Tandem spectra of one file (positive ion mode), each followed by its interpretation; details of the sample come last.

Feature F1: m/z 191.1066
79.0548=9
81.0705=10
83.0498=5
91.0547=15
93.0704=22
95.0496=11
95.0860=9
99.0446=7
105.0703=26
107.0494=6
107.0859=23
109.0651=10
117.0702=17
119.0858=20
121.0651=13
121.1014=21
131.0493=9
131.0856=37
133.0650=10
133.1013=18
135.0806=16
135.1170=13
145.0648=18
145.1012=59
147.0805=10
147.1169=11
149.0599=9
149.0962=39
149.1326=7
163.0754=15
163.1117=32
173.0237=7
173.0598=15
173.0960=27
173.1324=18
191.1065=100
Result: Fragments: 173.0960 C12H13O+, 163.1117 C11H15O+, 145.1012 C11H13+, 131.0856 C10H11+, 107.0859 C8H11+, 105.0703 C8H9+. Ion formula C12H15O2+; adduct and structure open. (p = 1.00). Retention 4.9 min.

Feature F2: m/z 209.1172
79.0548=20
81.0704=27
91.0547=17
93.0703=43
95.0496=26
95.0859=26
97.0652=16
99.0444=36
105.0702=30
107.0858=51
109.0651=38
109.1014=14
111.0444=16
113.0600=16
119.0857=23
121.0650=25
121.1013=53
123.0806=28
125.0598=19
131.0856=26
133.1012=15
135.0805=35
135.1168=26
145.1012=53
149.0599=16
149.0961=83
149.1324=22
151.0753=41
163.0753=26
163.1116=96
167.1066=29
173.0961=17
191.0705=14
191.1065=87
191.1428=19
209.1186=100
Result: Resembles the [M+H-H2O]+ spectrum of 5-(6-Methyl-6-hydroxyheptyl)furan-2(5H)-one (CC(C)(O)CCCCCC1C=CC(=O)O1, m/z 195.1380); the precursor differs by +O -H2. 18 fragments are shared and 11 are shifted. Ion formula C12H17O3+. The formula is firmer than the structure. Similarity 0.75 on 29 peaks. Retention 4.9 min.

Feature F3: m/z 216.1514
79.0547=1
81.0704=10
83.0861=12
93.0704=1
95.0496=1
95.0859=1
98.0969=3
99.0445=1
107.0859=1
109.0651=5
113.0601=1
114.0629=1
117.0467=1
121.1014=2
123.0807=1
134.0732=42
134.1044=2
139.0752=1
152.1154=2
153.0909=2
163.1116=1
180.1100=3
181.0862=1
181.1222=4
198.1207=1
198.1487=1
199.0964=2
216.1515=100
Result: Main product ions: 134.0732 C6H13ClN+, 98.0969 C6H12N+, 83.0861 C6H11+, 81.0704 C6H9+. Likely formula C12H22ClN ([M+H]+, ion C12H23ClN+). (p = 0.97). Retention 4.9 min.
Candidates for C12H22ClN [M+H]+, with the chance of each: 2-chloro-N-cyclohexylcyclohexan-1-amine, ClC1CCCCC1NC1CCCCC1, p=29%; 4-chloro-N-cyclohexylcyclohexan-1-amine, ClC1CCC(NC2CCCCC2)CC1, p=4%; N-[(3-chlorocyclopentyl)methyl]cyclohexanamine, ClC1CCC(CNC2CCCCC2)C1, p=3%; none of these, p=64%

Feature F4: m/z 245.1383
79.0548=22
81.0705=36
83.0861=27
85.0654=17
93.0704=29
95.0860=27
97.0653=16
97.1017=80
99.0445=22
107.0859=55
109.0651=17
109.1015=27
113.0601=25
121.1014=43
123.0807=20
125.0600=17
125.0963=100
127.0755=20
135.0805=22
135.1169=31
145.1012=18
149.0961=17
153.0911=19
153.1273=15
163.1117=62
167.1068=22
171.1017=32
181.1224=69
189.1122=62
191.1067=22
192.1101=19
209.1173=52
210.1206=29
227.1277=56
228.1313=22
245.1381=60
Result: Ion formula C12H21O5+; adduct and structure open. Another ion of the same compound would help confirm this. (p = 0.98). Retention 4.9 min.

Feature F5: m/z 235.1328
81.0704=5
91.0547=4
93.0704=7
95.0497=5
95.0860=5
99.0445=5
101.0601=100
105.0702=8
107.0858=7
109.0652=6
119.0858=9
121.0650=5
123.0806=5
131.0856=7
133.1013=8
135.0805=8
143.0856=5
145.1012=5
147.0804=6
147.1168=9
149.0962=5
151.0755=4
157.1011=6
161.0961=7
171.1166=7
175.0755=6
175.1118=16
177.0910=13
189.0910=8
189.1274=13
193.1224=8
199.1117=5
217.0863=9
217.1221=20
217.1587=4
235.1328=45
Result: Peaks explained: 217.1221 C14H17O2+, 175.1118 C12H15O+, 101.0601 C5H9O2+. Ion formula C14H19O3+; adduct and structure open. (p = 1.00). Retention 5.0 min.

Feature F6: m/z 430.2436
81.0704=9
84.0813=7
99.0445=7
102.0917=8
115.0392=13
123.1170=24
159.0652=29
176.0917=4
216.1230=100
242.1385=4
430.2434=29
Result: Ion formula C21H36NO8+; adduct and structure open. (p = 0.99). Retention 5.0 min.

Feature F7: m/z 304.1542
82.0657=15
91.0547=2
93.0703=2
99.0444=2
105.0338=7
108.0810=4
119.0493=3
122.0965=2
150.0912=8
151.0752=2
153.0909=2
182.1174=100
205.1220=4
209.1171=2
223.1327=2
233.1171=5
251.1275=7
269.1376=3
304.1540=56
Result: Tentative: Cocaine (C17H21NO4, [M+H]+), COC(=O)C1C(OC(=O)c2ccccc2)CC2CCC1N2C, or a close isomer. (Benzenoids / Benzene and substituted derivatives). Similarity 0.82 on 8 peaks. Retention 5.1 min.

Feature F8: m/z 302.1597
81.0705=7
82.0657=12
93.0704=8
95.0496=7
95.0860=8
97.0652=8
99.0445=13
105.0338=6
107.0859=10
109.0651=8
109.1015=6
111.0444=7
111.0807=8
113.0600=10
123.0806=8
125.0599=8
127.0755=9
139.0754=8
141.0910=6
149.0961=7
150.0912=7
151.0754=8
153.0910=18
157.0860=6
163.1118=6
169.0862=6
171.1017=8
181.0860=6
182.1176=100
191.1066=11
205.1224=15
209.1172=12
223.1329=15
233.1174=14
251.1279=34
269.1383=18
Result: Peaks explained: 182.1176 C10H16NO2+, 153.0910 C9H13O2+. Ion formula C14H24NO6+; adduct and structure open. (p = 0.96). Retention 5.2 min.

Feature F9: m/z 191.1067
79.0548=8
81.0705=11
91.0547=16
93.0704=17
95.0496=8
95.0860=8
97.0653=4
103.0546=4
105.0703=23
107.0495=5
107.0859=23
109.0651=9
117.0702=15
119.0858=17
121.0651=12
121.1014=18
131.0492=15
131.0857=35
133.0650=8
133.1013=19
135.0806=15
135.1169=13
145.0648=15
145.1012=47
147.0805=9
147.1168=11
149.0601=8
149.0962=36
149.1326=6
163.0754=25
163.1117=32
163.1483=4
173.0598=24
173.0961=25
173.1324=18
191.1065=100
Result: Fragment formulas: 163.1117 C11H15O+, 163.0754 C10H11O2+, 145.1012 C11H13+, 131.0857 C10H11+. Ion formula C12H15O2+; adduct and structure open. (p = 1.00). Retention 5.2 min.

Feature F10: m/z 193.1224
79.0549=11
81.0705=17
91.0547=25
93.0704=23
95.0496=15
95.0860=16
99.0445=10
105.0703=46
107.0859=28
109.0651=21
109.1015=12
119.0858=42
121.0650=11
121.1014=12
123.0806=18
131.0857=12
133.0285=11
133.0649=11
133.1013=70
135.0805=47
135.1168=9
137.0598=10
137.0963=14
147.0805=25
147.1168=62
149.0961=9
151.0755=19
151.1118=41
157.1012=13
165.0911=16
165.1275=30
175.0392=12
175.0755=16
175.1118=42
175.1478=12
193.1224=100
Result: Ion formula C12H17O2+; adduct and structure open. (p = 1.00). Retention 5.3 min.

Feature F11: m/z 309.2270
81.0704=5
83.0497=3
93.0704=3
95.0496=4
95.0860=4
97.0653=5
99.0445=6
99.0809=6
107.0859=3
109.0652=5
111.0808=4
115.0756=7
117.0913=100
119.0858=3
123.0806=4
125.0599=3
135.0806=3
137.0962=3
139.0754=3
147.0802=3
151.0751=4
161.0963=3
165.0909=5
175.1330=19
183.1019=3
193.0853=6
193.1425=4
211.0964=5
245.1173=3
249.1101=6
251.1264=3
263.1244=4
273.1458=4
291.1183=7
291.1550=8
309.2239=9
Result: Fragment formulas: 175.1330 C9H19O3+, 117.0913 C6H13O2+. Likely formula C15H32O6 ([M+H]+, ion C15H33O6+). Class: Organooxygen compounds. (p = 0.95). Retention 5.3 min.
Candidates for C15H32O6 [M+H]+, with the chance of each: OCCCOCCCOCCCOCCCOCCCO, p=9%; PPG (5), CC(O)COC(C)COC(C)COC(C)COC(C)CO, p=5%; none of these, p=86%

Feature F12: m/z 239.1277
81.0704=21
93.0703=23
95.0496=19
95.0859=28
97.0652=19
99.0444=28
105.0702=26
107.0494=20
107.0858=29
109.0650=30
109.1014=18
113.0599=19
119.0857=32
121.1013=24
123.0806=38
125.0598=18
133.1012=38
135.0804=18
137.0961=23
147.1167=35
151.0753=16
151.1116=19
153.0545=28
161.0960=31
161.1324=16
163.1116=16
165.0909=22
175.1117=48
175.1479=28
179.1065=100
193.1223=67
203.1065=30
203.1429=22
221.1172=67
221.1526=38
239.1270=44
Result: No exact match. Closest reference: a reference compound, CC(C(=O)O)=C1CCC2(C)CCC(=O)C(C)C2C1=O ([M+H]+ 265.1434), shifted by -26.0157 (-C2H2). 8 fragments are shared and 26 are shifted. That gives C13H18O4 ([M+H]+). The link is tentative. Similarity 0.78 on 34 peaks. Retention 5.4 min.

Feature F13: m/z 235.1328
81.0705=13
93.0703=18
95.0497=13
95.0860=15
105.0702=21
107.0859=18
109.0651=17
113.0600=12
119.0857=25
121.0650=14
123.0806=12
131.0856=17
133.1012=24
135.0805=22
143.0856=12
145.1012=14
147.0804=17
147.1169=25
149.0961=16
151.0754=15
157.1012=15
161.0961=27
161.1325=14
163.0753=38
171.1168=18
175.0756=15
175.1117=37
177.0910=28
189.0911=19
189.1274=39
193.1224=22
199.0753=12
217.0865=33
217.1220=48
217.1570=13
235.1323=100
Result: Ion formula C14H19O3+; adduct and structure open. (p = 1.00). Retention 5.5 min.

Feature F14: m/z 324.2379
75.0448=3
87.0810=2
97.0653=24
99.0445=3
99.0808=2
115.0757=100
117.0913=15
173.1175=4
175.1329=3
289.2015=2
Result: Main product ions: 115.0757 C6H11O2+, 97.0653 C6H9O+. Likely formula C15H30O6 ([M+NH4]+, ion C15H34NO6+). (p = 0.98). Retention 5.5 min.

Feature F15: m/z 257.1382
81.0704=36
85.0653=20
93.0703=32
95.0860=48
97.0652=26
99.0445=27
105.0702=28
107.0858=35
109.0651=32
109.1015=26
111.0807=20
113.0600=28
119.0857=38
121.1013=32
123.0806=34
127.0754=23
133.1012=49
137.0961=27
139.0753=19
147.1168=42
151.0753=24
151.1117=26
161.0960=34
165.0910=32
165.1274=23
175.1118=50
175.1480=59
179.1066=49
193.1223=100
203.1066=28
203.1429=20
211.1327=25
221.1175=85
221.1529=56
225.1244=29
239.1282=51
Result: Fragment formulas: 221.1175 C13H17O3+, 193.1223 C12H17O2+. Likely formula C13H20O5 ([M+H]+, ion C13H21O5+). (p = 0.87). Retention 5.5 min.

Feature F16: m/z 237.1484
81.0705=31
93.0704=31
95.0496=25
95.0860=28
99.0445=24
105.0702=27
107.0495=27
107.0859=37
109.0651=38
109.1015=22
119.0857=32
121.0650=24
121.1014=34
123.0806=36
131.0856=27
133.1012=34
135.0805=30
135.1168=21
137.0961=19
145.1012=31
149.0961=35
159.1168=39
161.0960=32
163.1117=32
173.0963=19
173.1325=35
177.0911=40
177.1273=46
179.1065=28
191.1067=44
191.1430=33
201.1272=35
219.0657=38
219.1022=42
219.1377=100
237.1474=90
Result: Peaks explained: 219.1377 C14H19O2+, 191.1067 C12H15O2+, 177.1273 C12H17O+, 159.1168 C12H15+. Level 3: related to the [M+H-2H2O]+ ion of Dihydroartemisinin, CC1CCC2C(C)C(O)OC3OC4(C)CCC1C32OO4, with -C (-12.0000 Da). 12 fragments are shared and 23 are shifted. That gives C14H21O3+. The scaffold is a hypothesis. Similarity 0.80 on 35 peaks. Retention 5.6 min.

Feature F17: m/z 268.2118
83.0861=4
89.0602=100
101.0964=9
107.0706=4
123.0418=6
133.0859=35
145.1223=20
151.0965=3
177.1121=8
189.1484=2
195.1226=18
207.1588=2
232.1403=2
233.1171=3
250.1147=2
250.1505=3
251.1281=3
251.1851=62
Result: Tetraethyleneglycol monobutyl ether, CCCCOCCOCCOCCOCCO; C12H26O5, [M+NH4]+. No standard was run. Class: Organooxygen compounds. (p = 0.92). Retention 5.6 min.
Candidates for C12H26O5 [M+NH4]+, with the chance of each: Tetraethyleneglycol monobutyl ether, CCCCOCCOCCOCCOCCO, p=92%; none of these, p=8%

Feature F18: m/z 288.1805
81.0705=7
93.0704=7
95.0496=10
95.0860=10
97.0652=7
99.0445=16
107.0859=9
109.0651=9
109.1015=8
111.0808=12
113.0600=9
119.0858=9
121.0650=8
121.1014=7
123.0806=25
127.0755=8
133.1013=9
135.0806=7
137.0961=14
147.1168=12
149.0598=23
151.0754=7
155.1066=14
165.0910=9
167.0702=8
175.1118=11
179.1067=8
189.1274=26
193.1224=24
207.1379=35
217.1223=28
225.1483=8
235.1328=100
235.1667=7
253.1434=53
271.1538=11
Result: Likely formula C14H22O5 ([M+NH4]+, ion C14H26NO5+). (p = 0.95). Retention 5.9 min.

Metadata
Study organism: Lingulodinium
Acquired on: Q Exactive
Method: positive mode
Setting: coastal pier, red tide bloom
Material: sea spray aerosol (PPL extracted)
Data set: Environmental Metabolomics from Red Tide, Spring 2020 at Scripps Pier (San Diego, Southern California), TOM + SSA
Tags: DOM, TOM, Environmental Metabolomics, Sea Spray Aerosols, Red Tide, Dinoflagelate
